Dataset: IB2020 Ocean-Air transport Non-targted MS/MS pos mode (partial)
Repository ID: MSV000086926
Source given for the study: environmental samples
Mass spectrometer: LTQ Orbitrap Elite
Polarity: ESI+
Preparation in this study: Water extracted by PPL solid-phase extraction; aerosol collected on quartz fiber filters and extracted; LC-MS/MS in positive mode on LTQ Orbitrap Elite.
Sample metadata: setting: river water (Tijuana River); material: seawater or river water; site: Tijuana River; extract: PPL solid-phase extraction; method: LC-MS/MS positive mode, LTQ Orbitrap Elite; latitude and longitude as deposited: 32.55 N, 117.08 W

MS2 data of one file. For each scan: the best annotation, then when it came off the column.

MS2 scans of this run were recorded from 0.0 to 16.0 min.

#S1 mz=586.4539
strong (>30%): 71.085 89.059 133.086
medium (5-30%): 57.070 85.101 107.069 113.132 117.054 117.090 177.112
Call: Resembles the [M+NH4]+ spectrum of Polidocanol (CCCCCCCCCCCCOCCOCCOCCOCCOCCOCCOCCOCCOCCO, m/z 600.4681); the precursor differs by -CH2. Ion C29H64NO10+, neutral C29H60O10. The scaffold is a hypothesis. RT 583 s.
Annotated peaks: 177.112: C8H17O4+ | 133.086: C6H13O3+ | 117.090: C6H13O2+ | 117.054: C5H9O3+ | 113.132: C8H17+ | 107.069: C4H11O3+ | 89.059: C4H9O2+ | 85.101: C6H13+ | 71.085: C5H11+ | 57.070: C4H9+

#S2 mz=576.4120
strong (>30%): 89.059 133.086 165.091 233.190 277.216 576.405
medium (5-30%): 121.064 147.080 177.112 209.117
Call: Ion formula C30H58NO9+; adduct and structure open. RT 571 s.
Annotated peaks: 576.405: C30H58NO9+ precursor | 277.216: C18H29O2+ | 233.190: C16H25O+ | 209.117: C12H17O3+ | 177.112: C8H17O4+ | 165.091: C10H13O2+ | 147.080: C10H11O+ | 133.086: C6H13O3+ | 121.064: C8H9O+ | 89.059: C4H9O2+

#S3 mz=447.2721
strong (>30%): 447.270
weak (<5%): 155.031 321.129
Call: Ion formula C24H40NaO6+; adduct and structure open. RT 621 s.
Annotated peaks: 447.270: C24H40NaO6+ precursor | 321.129: C15H22NaO6+ | 155.031: C5H8NaO4+

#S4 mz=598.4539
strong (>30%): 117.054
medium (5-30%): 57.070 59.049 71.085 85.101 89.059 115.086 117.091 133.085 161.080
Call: C30H64NO10+; most likely C30H60O10 as [M+NH4]+. No structure assigned. Class: Carboxylic acids and derivatives. RT 637 s.
Annotated peaks: 161.080: C7H13O4+ | 133.085: C6H13O3+ | 117.091: C6H13O2+ | 117.054: C5H9O3+ | 89.059: C4H9O2+ | 85.101: C6H13+ | 71.085: C5H11+ | 59.049: C3H7O+ | 57.070: C4H9+

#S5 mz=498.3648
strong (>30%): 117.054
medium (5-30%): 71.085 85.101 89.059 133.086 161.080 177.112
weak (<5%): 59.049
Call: C24H52NO9+; most likely C24H48O9 as [M+NH4]+. No structure assigned. Class: Carboxylic acids and derivatives. RT 578 s.
Chance of each structure for C24H48O9 [M+NH4]+: 0.22 CCCCCCCCCOCCOCCOCCOCCOCCOCCOCC(=O)OC (in silico) | 0.78 none of these
Annotated peaks: 177.112: C8H17O4+ | 161.080: C7H13O4+ | 133.086: C6H13O3+ | 117.054: C5H9O3+ | 89.059: C4H9O2+ | 85.101: C6H13+ | 71.085: C5H11+

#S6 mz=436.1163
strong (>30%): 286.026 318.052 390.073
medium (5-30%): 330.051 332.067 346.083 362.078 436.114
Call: C21H23ClNO7+; most likely C21H22ClNO7 as [M+H]+. No structure assigned. Class: Benzene and substituted derivatives. RT 507 s.
Chance of each structure for C21H22ClNO7 [M+H]+: 0.19 CCOC(=O)c1c(COCC(=O)OC)nc(C)c(C(=O)OC)c1-c1ccccc1Cl (in silico) | 0.03 CCOC(=O)c1c(C)nc(COCC(=O)O)c(C(=O)OCC)c1-c1ccccc1Cl (in silico) | 0.78 none of these
Annotated peaks: 436.114: C21H23ClNO7+ precursor | 390.073: C19H17ClNO6+ (C2H6O lost) | 362.078: C18H17ClNO5+ (C3H6O2 lost) | 346.083: C18H17ClNO4+ (C3H6O3 lost) | 332.067: C17H15ClNO4+ | 330.051: C17H13ClNO4+ | 318.052: C16H13ClNO4+ | 286.026: C15H9ClNO3+

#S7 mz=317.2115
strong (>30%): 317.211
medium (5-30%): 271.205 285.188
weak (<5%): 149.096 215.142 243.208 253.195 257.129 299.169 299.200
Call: Ion formula C20H29O3+; adduct and structure open. RT 540 s.
Chance of each structure: 0.07 CC(C)C1(O)C=C2C(=O)CC3C(C)(C(=O)O)CCCC3(C)C2CC1 as [M+H-H2O]+ | 0.06 C=CC1(C)C=C2C(=O)CC3C(C)(C(=O)O)CCCC3(C)C2CC1 as [M+H]+ | 0.87 none of these
Annotated peaks: 317.211: C20H29O3+ precursor | 299.200: C20H27O2+ (H2O lost) | 271.205: C19H27O+ (CH2O2 lost) | 253.195: C19H25+ (CH2O2 + H2O lost) | 215.142: C15H19O+ | 149.096: C10H13O+

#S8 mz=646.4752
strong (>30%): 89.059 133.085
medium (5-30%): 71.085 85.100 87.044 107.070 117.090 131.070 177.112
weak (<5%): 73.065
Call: C31H68NO12+; most likely C31H64O12 as [M+NH4]+. No structure assigned. Class: Organooxygen compounds. RT 542 s.
Chance of each structure for C31H64O12 [M+NH4]+: 0.45 CCCCCCCCCOCCOCCOCCOCCOCCOCCOCCOCCOCCOCCOCCO | 0.55 none of these
Annotated peaks: 177.112: C8H17O4+ | 133.085: C6H13O3+ | 131.070: C6H11O3+ | 117.090: C6H13O2+ | 107.070: C4H11O3+ | 89.059: C4H9O2+ | 87.044: C4H7O2+ | 85.100: C6H13+ | 73.065: C4H9O+ | 71.085: C5H11+

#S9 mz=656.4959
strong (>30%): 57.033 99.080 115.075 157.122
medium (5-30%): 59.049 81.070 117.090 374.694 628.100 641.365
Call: C33H70NO11+; most likely C33H66O11 as [M+NH4]+. No structure assigned. Class: Organooxygen compounds. RT 584 s.
Chance of each structure for C33H66O11 [M+NH4]+: 0.10 C=CCOCC(C)OCC(C)OCC(C)OCC(C)OCC(C)OCC(C)OCC(C)OCC(C)OCC(C)OCC(C)O (in silico) | 0.08 C=CCOC(C)COC(C)COC(C)COC(C)COC(C)COC(C)COC(C)COC(C)COC(C)COC(C)CO (in silico) | 0.03 CCC(C)(C)C(=O)OCC(C)OCC(C)OCC(C)OCC(C)OCC(C)OCC(C)OCC(C)OCC(C)OCC(C)O | 0.03 C=CCOCCCOCCCOCCCOCCCOCCCOCCCOCCCOCCCOCCCOCC(C)O | 0.76 none of these
Annotated peaks: 157.122: C9H17O2+ | 117.090: C6H13O2+ | 115.075: C6H11O2+ | 99.080: C6H11O+ | 81.070: C6H9+ | 59.049: C3H7O+ | 57.033: C3H5O+

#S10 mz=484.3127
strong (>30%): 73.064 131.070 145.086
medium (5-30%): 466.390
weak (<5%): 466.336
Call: C22H46NO10+; most likely C22H42O10 as [M+NH4]+. No structure assigned. RT 505 s.
Annotated peaks: 145.086: C7H13O3+ | 131.070: C6H11O3+ | 73.064: C4H9O+

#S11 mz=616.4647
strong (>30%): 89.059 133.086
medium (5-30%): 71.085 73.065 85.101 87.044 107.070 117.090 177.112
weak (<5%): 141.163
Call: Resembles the [M+NH4]+ spectrum of Polidocanol (CCCCCCCCCCCCOCCOCCOCCOCCOCCOCCOCCOCCOCCO, m/z 600.4681); the precursor differs by +O. Formula C30H62O11, [M+NH4]+. Most simply an extra oxygen (hydroxylated or oxidized form), position undetermined. The formula is firmer than the structure. RT 564 s.
Annotated peaks: 177.112: C8H17O4+ | 133.086: C6H13O3+ | 117.090: C6H13O2+ | 107.070: C4H11O3+ | 89.059: C4H9O2+ | 87.044: C4H7O2+ | 85.101: C6H13+ | 73.065: C4H9O+ | 71.085: C5H11+

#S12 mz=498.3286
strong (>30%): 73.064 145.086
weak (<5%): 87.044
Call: C23H48NO10+; most likely C23H44O10 as [M+NH4]+. No structure assigned. Class: Carboxylic acids and derivatives. RT 530 s.
Annotated peaks: 145.086: C7H13O3+ | 73.064: C4H9O+
